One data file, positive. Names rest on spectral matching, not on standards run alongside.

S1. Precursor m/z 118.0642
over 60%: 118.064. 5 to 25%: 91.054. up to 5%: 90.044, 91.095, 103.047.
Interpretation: Composition C8H8N+; not identified further. Elutes at 0.9 min.
Fragment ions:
  118.064: C8H8N+ (precursor)
  91.054: C7H7+ loss of HCN

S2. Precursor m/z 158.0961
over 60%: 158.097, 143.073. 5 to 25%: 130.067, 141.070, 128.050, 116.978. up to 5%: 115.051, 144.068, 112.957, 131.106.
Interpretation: Composition C11H12N+; not identified further. May be an in-source fragment. Elutes at 1.7 min.
Fragment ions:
  158.097: C11H12N+ (precursor)
  143.073: C10H9N+•
  141.070: C11H9+ loss of NH3
  128.050: C9H6N+ loss of C2H6

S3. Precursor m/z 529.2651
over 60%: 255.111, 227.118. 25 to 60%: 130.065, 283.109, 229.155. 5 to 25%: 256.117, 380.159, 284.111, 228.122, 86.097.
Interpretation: Composition C27H37N4O7+; not identified further. This ion alone may not settle the call. Elutes at 3.0 min.
Fragment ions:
  380.159: C21H22N3O4+ loss of C6H15NO3
  283.109: C19H13N3+•
  255.111: C15H15N2O2+
  229.155: C11H21N2O3+
  227.118: C14H15N2O+
  130.065: C9H8N+
  86.097: C5H12N+

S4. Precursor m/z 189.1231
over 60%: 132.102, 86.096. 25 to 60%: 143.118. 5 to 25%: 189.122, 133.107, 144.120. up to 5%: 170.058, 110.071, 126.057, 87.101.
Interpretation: [M+H]+ of Gly-Leu (C8H16N2O3); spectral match. CC(C)CC(NC(=O)CN)C(=O)O Regioisomers cannot be ruled out by MS2. Elutes at 0.6 min.
Fragment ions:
  189.122: C8H17N2O3+ (precursor)
  143.118: C7H15N2O+ loss of CH2O2
  132.102: C6H14NO2+ loss of C2H3NO
  86.096: C5H12N+ loss of C3H5NO3

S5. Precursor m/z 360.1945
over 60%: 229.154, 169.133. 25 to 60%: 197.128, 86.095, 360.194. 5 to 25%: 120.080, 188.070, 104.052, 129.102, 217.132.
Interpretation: Ion C16H30N3O4S+, likely [M+H]+ of C16H29N3O4S; structure open. Elutes at 2.4 min.
Possible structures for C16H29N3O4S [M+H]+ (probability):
  Met-Pro-Ile, CCC(C)C(NC(=O)C1CCCN1C(=O)C(N)CCSC)C(=O)O: 10%
  Met-Pro-Leu, CSCCC(N)C(=O)N1CCCC1C(=O)NC(CC(C)C)C(=O)O: 5%
  none of these: 85%
Fragment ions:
  360.194: C16H30N3O4S+ (precursor)
  229.154: C11H21N2O3+ loss of C5H9NOS
  217.132: C13H17N2O+ loss of C3H13NO3S
  197.128: C10H17N2O2+ loss of C6H13NO2S
  188.070: C11H10NO2+ loss of C5H20N2O2S
  169.133: C9H17N2O+ loss of C7H13NO3S
  129.102: C6H13N2O+
  104.052: C4H10NS+

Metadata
Source given for the study: Homo sapiens
MS platform: maXis
Strain: Peptoniphilus sp. BV3AC2
Setting: anaerobic
Medium: brain heart infusion broth
Material: culture supernatant
Extract: SPE, 100% methanol elution
Method: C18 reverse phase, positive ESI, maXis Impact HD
Dataset: HMP cultures full set
